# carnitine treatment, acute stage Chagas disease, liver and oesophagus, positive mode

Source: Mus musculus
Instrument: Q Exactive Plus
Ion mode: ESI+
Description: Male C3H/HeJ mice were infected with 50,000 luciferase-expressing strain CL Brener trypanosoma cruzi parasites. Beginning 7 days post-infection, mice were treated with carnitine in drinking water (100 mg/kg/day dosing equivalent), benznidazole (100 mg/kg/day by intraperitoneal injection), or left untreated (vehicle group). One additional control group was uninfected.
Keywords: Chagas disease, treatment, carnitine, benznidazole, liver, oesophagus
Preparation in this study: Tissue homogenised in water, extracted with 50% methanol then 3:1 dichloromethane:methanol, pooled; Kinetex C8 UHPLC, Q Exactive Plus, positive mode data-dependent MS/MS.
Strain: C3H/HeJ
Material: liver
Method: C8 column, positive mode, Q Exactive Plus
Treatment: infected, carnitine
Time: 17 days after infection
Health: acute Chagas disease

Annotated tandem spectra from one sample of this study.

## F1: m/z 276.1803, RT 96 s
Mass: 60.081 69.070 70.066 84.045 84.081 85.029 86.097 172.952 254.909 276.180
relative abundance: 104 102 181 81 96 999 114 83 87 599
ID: Lipid: CAR 6:0;O (C13H25NO5, [M+H]+).
Annotated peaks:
  276.180 = C13H26NO5+ (precursor)
  86.097 = C5H12N+
  85.029 = C4H5O2+
  84.081 = C5H10N+
  84.045 = C4H6NO+
  70.066 = C4H8N+
  69.070 = C5H9+
  60.081 = C3H10N+

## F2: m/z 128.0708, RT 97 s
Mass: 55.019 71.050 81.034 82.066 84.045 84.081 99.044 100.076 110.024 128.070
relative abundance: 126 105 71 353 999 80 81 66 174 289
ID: The ion is C6H10NO2+.
Annotated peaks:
  128.070 = C6H10NO2+ (precursor)
  100.076 = C5H10NO+ (CO lost)
  99.044 = C5H7O2+ (CH3N lost)
  84.081 = C5H10N+ (CO2 lost)
  84.045 = C4H6NO+ (C2H4O lost)
  82.066 = C5H8N+ (CH2O2 lost)
  81.034 = C5H5O+ (CH5NO lost)
  71.050 = C4H7O+ (C2H3NO lost)
  55.019 = C3H3O+ (C3H7NO lost)

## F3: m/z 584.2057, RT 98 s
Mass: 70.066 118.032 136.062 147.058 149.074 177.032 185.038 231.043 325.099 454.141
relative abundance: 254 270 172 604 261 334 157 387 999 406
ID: Likely formula C21H37N5O10S2 ([M+H]+, ion C21H38N5O10S2+).
Annotated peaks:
  149.074 = C5H13N2OS+
  147.058 = C5H11N2OS+
  136.062 = C5H6N5+
  118.032 = C4H8NOS+
  70.066 = C4H8N+
Chance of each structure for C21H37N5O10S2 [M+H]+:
  CC(C)(CO)C(O)C(=O)NCCC(=O)NCCSSCC(NC(=O)CCC(N)C(=O)O)C(=O)NCC(=O)O (in silico) 0.23
  none of these 0.77

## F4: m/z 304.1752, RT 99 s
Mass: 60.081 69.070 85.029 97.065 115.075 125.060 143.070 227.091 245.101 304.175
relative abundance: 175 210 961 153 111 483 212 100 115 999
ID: Lipid: CAR 7:1;O2 (C14H25NO6, [M+H]+).
Annotated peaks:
  304.175 = C14H26NO6+ (precursor)
  245.101 = C11H17O6+ (C3H9N lost)
  227.091 = C11H15O5+ (C3H11NO lost)
  143.070 = C7H11O3+
  125.060 = C7H9O2+
  115.075 = C6H11O2+
  97.065 = C6H9O+
  85.029 = C4H5O2+
  69.070 = C5H9+
  60.081 = C3H10N+

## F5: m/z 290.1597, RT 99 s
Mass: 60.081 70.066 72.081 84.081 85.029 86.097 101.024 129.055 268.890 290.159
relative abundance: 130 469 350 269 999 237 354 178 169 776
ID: [M+H]+ of CAR 6:1;O2, C13H23NO6 (rule-based lipid annotation).
Annotated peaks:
  290.159 = C13H24NO6+ (precursor)
  129.055 = C6H9O3+
  101.024 = C4H5O3+
  86.097 = C5H12N+
  85.029 = C4H5O2+
  84.081 = C5H10N+
  72.081 = C4H10N+
  70.066 = C4H8N+
  60.081 = C3H10N+

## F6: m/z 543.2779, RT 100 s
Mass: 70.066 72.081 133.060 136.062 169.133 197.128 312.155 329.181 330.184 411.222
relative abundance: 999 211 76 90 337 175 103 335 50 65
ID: Likely formula C23H38N6O9 ([M+H]+, ion C23H39N6O9+). Likely class: Polypeptides.
Annotated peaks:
  312.155 = C14H22N3O5+
  197.128 = C10H17N2O2+
  169.133 = C9H17N2O+
  136.062 = C5H6N5+
  133.060 = C4H9N2O3+
  72.081 = C4H10N+
  70.066 = C4H8N+
Chance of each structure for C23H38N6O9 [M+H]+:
  CC(C)C(N)C(=O)NC(CC(=O)O)C(=O)N1CCCC1C(=O)NC(C(=O)NC(CC(N)=O)C(=O)O)C(C)C (in silico) 0.20
  none of these 0.80

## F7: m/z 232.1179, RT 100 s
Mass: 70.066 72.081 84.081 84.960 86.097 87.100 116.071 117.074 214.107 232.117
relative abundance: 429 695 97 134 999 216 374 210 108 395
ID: Ion formula probably C10H18NO5+. Another ion of the same compound would help confirm this.
Annotated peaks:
  232.117 = C10H18NO5+ (precursor)
  214.107 = C10H16NO4+ (H2O lost)
  116.071 = C5H10NO2+
  86.097 = C5H12N+
  84.081 = C5H10N+
  72.081 = C4H10N+
  70.066 = C4H8N+

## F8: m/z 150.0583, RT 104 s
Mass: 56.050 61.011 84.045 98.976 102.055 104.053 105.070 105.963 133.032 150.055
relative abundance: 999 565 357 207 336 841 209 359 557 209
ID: Best structure, with high confidence: Methionine, CSCCC(N)C(=O)O (C5H11NO2S, [M+H]+). Likely class: Carboxylic acids and derivatives.
Annotated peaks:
  133.032 = C5H9O2S+ (NH3 lost)
  104.053 = C4H10NS+ (CH2O2 lost)
  102.055 = C4H8NO2+ (CH4S lost)
  84.045 = C4H6NO+ (CH6OS lost)
  61.011 = C2H5S+ (C3H7NO2 lost)
  56.050 = C3H6N+ (C2H6O2S lost)
Chance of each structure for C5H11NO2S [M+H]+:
  Methionine, CSCCC(N)C(=O)O 0.91
  none of these 0.09

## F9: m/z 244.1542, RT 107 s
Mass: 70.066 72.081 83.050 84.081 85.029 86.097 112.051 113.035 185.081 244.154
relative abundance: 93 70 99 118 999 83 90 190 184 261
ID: Lipid: CAR 5:1 (C12H21NO4, [M+H]+).
Annotated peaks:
  244.154 = C12H22NO4+ (precursor)
  185.081 = C9H13O4+ (C3H9N lost)
  86.097 = C5H12N+
  85.029 = C4H5O2+
  84.081 = C5H10N+
  83.050 = C5H7O+
  72.081 = C4H10N+
  70.066 = C4H8N+

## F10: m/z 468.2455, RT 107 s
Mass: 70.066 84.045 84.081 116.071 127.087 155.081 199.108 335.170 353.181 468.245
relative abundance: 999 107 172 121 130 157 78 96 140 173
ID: Likely formula C21H33N5O7 ([M+H]+, ion C21H34N5O7+). Likely class: Polypeptides.
Annotated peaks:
  468.245 = C21H34N5O7+ (precursor)
  353.181 = C16H25N4O5+
  335.170 = C16H23N4O4+
  199.108 = C9H15N2O3+
  155.081 = C7H11N2O2+
  127.087 = C6H11N2O+
  116.071 = C5H10NO2+
  84.081 = C5H10N+
  84.045 = C4H6NO+
  70.066 = C4H8N+
Chance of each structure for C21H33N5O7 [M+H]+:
  CC(O)C(NC(=O)C1CCCN1C(=O)CNC(=O)C1CCCN1)C(=O)N1CCCC1C(=O)O (in silico) 0.19
  none of these 0.81

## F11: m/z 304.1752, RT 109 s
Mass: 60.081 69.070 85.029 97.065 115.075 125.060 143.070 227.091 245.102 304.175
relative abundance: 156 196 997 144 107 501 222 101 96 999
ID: CAR 7:1;O2, C14H25NO6, [M+H]+; acylcarnitine by its class-specific fragments.
Annotated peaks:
  304.175 = C14H26NO6+ (precursor)
  245.102 = C11H17O6+ (C3H9N lost)
  227.091 = C11H15O5+ (C3H11NO lost)
  143.070 = C7H11O3+
  125.060 = C7H9O2+
  115.075 = C6H11O2+
  97.065 = C6H9O+
  85.029 = C4H5O2+
  69.070 = C5H9+
  60.081 = C3H10N+

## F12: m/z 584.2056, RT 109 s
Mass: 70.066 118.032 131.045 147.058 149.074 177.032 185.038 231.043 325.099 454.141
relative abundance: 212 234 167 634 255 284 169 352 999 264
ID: Likely formula C21H37N5O10S2 ([M+H]+, ion C21H38N5O10S2+).
Annotated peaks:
  185.038 = C7H9N2O2S+
  149.074 = C5H13N2OS+
  147.058 = C5H11N2OS+
  131.045 = C4H7N2O3+
  118.032 = C4H8NOS+
  70.066 = C4H8N+
Chance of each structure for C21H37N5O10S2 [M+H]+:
  CC(C)(CO)C(O)C(=O)NCCC(=O)NCCSSCC(NC(=O)CCC(N)C(=O)O)C(=O)NCC(=O)O (in silico) 0.23
  none of these 0.77

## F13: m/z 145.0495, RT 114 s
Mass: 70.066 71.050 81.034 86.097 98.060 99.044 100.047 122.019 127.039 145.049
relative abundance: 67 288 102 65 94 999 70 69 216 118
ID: The ion is C6H9O4+.
Annotated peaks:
  145.049 = C6H9O4+ (precursor)
  127.039 = C6H7O3+ (H2O lost)
  99.044 = C5H7O2+ (CH2O2 lost)
  81.034 = C5H5O+ (CH2O2 + H2O lost)
  71.050 = C4H7O+ (C2H2O3 lost)

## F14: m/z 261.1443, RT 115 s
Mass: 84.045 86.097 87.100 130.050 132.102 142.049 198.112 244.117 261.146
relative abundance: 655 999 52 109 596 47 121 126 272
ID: [M+H]+, C11H20N2O5, CC(C)CC(NC(=O)CCC(N)C(=O)O)C(=O)O, gamma-Glutamylleucine [level 2] Stereochemistry is not determined. (Organic acids and derivatives > Carboxylic acids and derivatives).
Annotated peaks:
  261.146 = C11H21N2O5+ (precursor)
  244.117 = C11H18NO5+ (NH3 lost)
  198.112 = C10H16NO3+ (CH5NO2 lost)
  142.049 = C6H8NO3+
  132.102 = C6H14NO2+
  130.050 = C5H8NO3+
  86.097 = C5H12N+
  84.045 = C4H6NO+

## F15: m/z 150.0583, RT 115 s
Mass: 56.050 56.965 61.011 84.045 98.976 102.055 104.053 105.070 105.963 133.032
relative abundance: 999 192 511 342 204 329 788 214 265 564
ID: Best structure, with high confidence: Methionine, CSCCC(N)C(=O)O (C5H11NO2S, [M+H]+). Likely class: Carboxylic acids and derivatives.
Annotated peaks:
  133.032 = C5H9O2S+ (NH3 lost)
  104.053 = C4H10NS+ (CH2O2 lost)
  102.055 = C4H8NO2+ (CH4S lost)
  84.045 = C4H6NO+ (CH6OS lost)
  61.011 = C2H5S+ (C3H7NO2 lost)
  56.050 = C3H6N+ (C2H6O2S lost)
Chance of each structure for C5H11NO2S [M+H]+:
  Methionine, CSCCC(N)C(=O)O 0.91
  none of these 0.09

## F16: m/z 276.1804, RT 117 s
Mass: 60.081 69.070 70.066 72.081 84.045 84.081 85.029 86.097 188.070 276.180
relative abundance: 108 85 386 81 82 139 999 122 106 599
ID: Level 3: CAR 6:0;O | C13H25NO5 | [M+H]+.
Annotated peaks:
  276.180 = C13H26NO5+ (precursor)
  86.097 = C5H12N+
  85.029 = C4H5O2+
  84.081 = C5H10N+
  84.045 = C4H6NO+
  72.081 = C4H10N+
  70.066 = C4H8N+
  69.070 = C5H9+
  60.081 = C3H10N+

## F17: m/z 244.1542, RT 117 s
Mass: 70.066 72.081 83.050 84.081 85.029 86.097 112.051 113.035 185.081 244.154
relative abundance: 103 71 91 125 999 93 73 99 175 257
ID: [M+H]+ of CAR 5:1, C12H21NO4 (rule-based lipid annotation). Double-bond position and branching are not determined.
Annotated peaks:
  244.154 = C12H22NO4+ (precursor)
  185.081 = C9H13O4+ (C3H9N lost)
  86.097 = C5H12N+
  85.029 = C4H5O2+
  84.081 = C5H10N+
  83.050 = C5H7O+
  72.081 = C4H10N+
  70.066 = C4H8N+

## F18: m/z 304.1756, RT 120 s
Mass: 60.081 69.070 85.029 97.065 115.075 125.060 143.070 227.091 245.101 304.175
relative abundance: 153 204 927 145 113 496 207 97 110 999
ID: [M+H]+ of CAR 7:1;O2, C14H25NO6 (rule-based lipid annotation).
Annotated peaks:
  304.175 = C14H26NO6+ (precursor)
  245.101 = C11H17O6+ (C3H9N lost)
  227.091 = C11H15O5+ (C3H11NO lost)
  143.070 = C7H11O3+
  125.060 = C7H9O2+
  115.075 = C6H11O2+
  97.065 = C6H9O+
  85.029 = C4H5O2+
  69.070 = C5H9+
  60.081 = C3H10N+

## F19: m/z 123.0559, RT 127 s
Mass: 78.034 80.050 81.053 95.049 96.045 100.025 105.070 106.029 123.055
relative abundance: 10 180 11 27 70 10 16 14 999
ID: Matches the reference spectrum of Nicotinamide. Formula C6H6N2O, ion [M+H]+, structure NC(=O)c1cccnc1. The spectrum does not separate it from Isonicotinamide (NC(=O)c1ccncc1). (Organoheterocyclic compounds / Pyridines and derivatives).
Annotated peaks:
  123.055 = C6H7N2O+ (precursor)
  106.029 = C6H4NO+ (NH3 lost)
  96.045 = C5H6NO+ (HCN lost)
  80.050 = C5H6N+ (HNCO lost)
  78.034 = C5H4N+ (CH3NO lost)

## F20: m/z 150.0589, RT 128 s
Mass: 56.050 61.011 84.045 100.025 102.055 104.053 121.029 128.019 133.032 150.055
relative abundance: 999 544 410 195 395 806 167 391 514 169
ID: Formula C5H11NO2S, ion [M+H]+. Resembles Methionine (CSCCC(N)C(=O)O) but not peak for peak; possibly an isomer. Compound class: Carboxylic acids and derivatives.
Annotated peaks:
  133.032 = C5H9O2S+ (NH3 lost)
  104.053 = C4H10NS+ (CH2O2 lost)
  102.055 = C4H8NO2+ (CH4S lost)
  84.045 = C4H6NO+ (CH6OS lost)
  61.011 = C2H5S+ (C3H7NO2 lost)
  56.050 = C3H6N+ (C2H6O2S lost)

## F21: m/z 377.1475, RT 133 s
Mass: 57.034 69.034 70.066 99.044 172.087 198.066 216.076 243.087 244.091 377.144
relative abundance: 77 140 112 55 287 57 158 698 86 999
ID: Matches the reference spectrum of Riboflavin. Formula C17H20N4O6, ion [M+H]+, structure c1(=O)nc(O)c2nc3cc(C)c(C)cc3n(CC(O)C(O)C(O)CO)c-2n1. Belongs to Organoheterocyclic compounds > Pteridines and derivatives.
Annotated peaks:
  377.144 = C17H21N4O6+ (precursor)
  216.076 = C11H10N3O2+
  198.066 = C11H8N3O+
  172.087 = C10H10N3+
  99.044 = C5H7O2+
  69.034 = C4H5O+
  57.034 = C3H5O+

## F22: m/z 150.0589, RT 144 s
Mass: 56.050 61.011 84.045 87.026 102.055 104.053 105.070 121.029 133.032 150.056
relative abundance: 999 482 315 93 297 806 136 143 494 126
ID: C5H11NO2S, [M+H]+: Methionine or an isomer (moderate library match). C(N)(CCSC)C(=O)O. Belongs to Organic acids and derivatives > Carboxylic acids and derivatives.
Annotated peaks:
  133.032 = C5H9O2S+ (NH3 lost)
  104.053 = C4H10NS+ (CH2O2 lost)
  102.055 = C4H8NO2+ (CH4S lost)
  87.026 = C4H7S+ (CH5NO2 lost)
  84.045 = C4H6NO+ (CH6OS lost)
  61.011 = C2H5S+ (C3H7NO2 lost)
  56.050 = C3H6N+ (C2H6O2S lost)

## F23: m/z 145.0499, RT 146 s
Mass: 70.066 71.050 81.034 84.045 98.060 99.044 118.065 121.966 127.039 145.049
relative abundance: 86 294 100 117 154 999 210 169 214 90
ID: The ion is C6H9O4+.
Annotated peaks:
  145.049 = C6H9O4+ (precursor)
  127.039 = C6H7O3+ (H2O lost)
  99.044 = C5H7O2+ (CH2O2 lost)
  81.034 = C5H5O+ (CH2O2 + H2O lost)
  71.050 = C4H7O+ (C2H2O3 lost)

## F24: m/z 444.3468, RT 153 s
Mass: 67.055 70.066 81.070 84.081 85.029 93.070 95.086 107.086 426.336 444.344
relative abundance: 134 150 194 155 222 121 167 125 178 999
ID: Unassigned.

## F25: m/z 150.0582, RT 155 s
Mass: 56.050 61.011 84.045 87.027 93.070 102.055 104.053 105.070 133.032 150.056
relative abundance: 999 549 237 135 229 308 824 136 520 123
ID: [M+H]+ of C5H11NO2S. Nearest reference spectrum Methionine, CSCCC(N)C(=O)O; the fit is partial, so an isomer is as likely. Compound class: Organic acids and derivatives / Carboxylic acids and derivatives.
Annotated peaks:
  133.032 = C5H9O2S+ (NH3 lost)
  104.053 = C4H10NS+ (CH2O2 lost)
  102.055 = C4H8NO2+ (CH4S lost)
  87.027 = C4H7S+ (CH5NO2 lost)
  84.045 = C4H6NO+ (CH6OS lost)
  61.011 = C2H5S+ (C3H7NO2 lost)
  56.050 = C3H6N+ (C2H6O2S lost)

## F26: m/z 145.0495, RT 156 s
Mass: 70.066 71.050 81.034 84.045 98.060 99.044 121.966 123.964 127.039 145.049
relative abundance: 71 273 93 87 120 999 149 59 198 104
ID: The ion is C6H9O4+.
Annotated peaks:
  145.049 = C6H9O4+ (precursor)
  127.039 = C6H7O3+ (H2O lost)
  99.044 = C5H7O2+ (CH2O2 lost)
  81.034 = C5H5O+ (CH2O2 + H2O lost)
  71.050 = C4H7O+ (C2H2O3 lost)

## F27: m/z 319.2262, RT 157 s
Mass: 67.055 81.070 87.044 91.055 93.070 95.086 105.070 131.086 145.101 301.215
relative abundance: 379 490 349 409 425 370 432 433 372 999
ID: Level 2: PGB1 | C20H32O4 | [M+H-H2O]+ | CCCCCC(O)C=CC1=C(CCCCCCC(=O)O)C(=O)CC1. (Lipids and lipid-like molecules / Fatty Acyls).
Annotated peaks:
  301.215 = C20H29O2+ (H2O lost)
  145.101 = C11H13+
  131.086 = C10H11+
  105.070 = C8H9+
  95.086 = C7H11+
  93.070 = C7H9+
  91.055 = C7H7+
  87.044 = C4H7O2+
  81.070 = C6H9+
  67.055 = C5H7+

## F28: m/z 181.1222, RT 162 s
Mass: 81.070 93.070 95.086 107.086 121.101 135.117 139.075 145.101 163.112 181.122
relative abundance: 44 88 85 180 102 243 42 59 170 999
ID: [M+H]+, C11H16O2, CC1(C)CCCC2(C)OC(=O)C=C12, Dihydroactinidiolide [level 2]. (Benzofurans).
Annotated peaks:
  181.122 = C11H17O2+ (precursor)
  163.112 = C11H15O+ (H2O lost)
  145.101 = C11H13+ (2 H2O lost)
  139.075 = C8H11O2+ (C3H6 lost)
  135.117 = C10H15+ (CH2O2 lost)
  121.101 = C9H13+ (C2H4O2 lost)
  107.086 = C8H11+ (C3H6O2 lost)
  95.086 = C7H11+ (C4H6O2 lost)
  93.070 = C7H9+ (C4H8O2 lost)
  81.070 = C6H9+

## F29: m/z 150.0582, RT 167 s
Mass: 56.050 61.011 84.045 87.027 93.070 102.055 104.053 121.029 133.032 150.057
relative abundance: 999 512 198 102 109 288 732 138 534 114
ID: [M+H]+ of C5H11NO2S. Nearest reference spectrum Methionine, CSCCC(N)C(=O)O; the fit is partial, so an isomer is as likely. (Organic acids and derivatives > Carboxylic acids and derivatives).
Annotated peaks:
  150.057 = C5H12NO2S+ (precursor)
  133.032 = C5H9O2S+ (NH3 lost)
  104.053 = C4H10NS+ (CH2O2 lost)
  102.055 = C4H8NO2+ (CH4S lost)
  87.027 = C4H7S+ (CH5NO2 lost)
  84.045 = C4H6NO+ (CH6OS lost)
  61.011 = C2H5S+ (C3H7NO2 lost)
  56.050 = C3H6N+ (C2H6O2S lost)

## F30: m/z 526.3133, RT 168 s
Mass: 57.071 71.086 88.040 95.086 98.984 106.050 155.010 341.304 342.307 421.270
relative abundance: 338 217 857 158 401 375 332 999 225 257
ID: Lipid LPS 18:0 (C24H48NO9P, [M+H]+); chains and positions are not fixed.
Annotated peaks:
  421.270 = C21H42O6P+
  341.304 = C21H41O3+
  155.010 = C3H8O5P+
  106.050 = C3H8NO3+
  98.984 = H4O4P+
  95.086 = C7H11+
  88.040 = C3H6NO2+
  71.086 = C5H11+
  57.071 = C4H9+

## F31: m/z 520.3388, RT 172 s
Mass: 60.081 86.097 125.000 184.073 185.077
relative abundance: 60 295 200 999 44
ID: Lipid: LPC 18:2 (C26H50NO7P, [M+H]+).
Annotated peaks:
  184.073 = C5H15NO4P+
  125.000 = C2H6O4P+
  86.097 = C5H12N+
  60.081 = C3H10N+

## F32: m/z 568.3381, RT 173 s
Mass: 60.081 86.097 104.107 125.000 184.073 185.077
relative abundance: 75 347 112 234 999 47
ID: Level 3: LPC 22:6 | C30H50NO7P | [M+H]+. Double-bond position and branching are not determined.
Annotated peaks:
  184.073 = C5H15NO4P+
  125.000 = C2H6O4P+
  104.107 = C5H14NO+
  86.097 = C5H12N+
  60.081 = C3H10N+

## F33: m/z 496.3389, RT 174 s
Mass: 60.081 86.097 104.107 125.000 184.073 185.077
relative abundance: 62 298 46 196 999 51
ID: Level 3: LPC 16:0 | C24H50NO7P | [M+H]+.
Annotated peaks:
  184.073 = C5H15NO4P+
  125.000 = C2H6O4P+
  104.107 = C5H14NO+
  86.097 = C5H12N+
  60.081 = C3H10N+

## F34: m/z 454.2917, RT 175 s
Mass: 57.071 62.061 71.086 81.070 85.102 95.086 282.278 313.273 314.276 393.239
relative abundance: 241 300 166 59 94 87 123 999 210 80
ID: [M+H]+ of LPE 16:0, C21H44NO7P (rule-based lipid annotation). Branching and the place of the chain on the backbone are not determined.
Annotated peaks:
  393.239 = C19H38O6P+ (C2H7NO lost)
  313.273 = C19H37O3+
  282.278 = C18H36NO+
  95.086 = C7H11+
  85.102 = C6H13+
  81.070 = C6H9+
  71.086 = C5H11+
  62.061 = C2H8NO+
  57.071 = C4H9+

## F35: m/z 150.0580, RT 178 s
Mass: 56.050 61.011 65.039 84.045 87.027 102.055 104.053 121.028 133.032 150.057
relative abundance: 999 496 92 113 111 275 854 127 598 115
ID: [M+H]+ of Methionine (C5H11NO2S); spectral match. CSCCC(N)C(=O)O. Class: Carboxylic acids and derivatives.
Annotated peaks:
  150.057 = C5H12NO2S+ (precursor)
  133.032 = C5H9O2S+ (NH3 lost)
  104.053 = C4H10NS+ (CH2O2 lost)
  102.055 = C4H8NO2+ (CH4S lost)
  87.027 = C4H7S+ (CH5NO2 lost)
  84.045 = C4H6NO+ (CH6OS lost)
  61.011 = C2H5S+ (C3H7NO2 lost)
  56.050 = C3H6N+ (C2H6O2S lost)

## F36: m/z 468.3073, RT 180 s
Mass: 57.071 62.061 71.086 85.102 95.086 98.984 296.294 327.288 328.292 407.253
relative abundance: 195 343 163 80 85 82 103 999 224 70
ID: lysophosphatidylethanolamine; LPE 17:0; C22H46NO7P; [M+H]+. The spectrum gives chain length, not branching or attachment site.
Annotated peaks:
  327.288 = C20H39O3+
  296.294 = C19H38NO+
  98.984 = H4O4P+
  95.086 = C7H11+
  85.102 = C6H13+
  71.086 = C5H11+
  62.061 = C2H8NO+
  57.071 = C4H9+

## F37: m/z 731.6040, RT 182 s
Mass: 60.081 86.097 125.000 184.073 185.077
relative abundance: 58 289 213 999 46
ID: Fragments are those of a sphingomyelin. Mass fits SM 36:1;O2, C41H83N2O6P, as [M+H]+.
Annotated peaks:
  184.073 = C5H15NO4P+
  125.000 = C2H6O4P+
  86.097 = C5H12N+
  60.081 = C3H10N+

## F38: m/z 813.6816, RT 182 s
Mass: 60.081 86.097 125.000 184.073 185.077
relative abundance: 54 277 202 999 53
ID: Fragments are those of a sphingomyelin. Mass fits SM 42:2;O2, C47H93N2O6P, as [M+H]+. Only the total of carbons and double bonds is known.
Annotated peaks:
  184.073 = C5H15NO4P+
  125.000 = C2H6O4P+
  86.097 = C5H12N+
  60.081 = C3H10N+
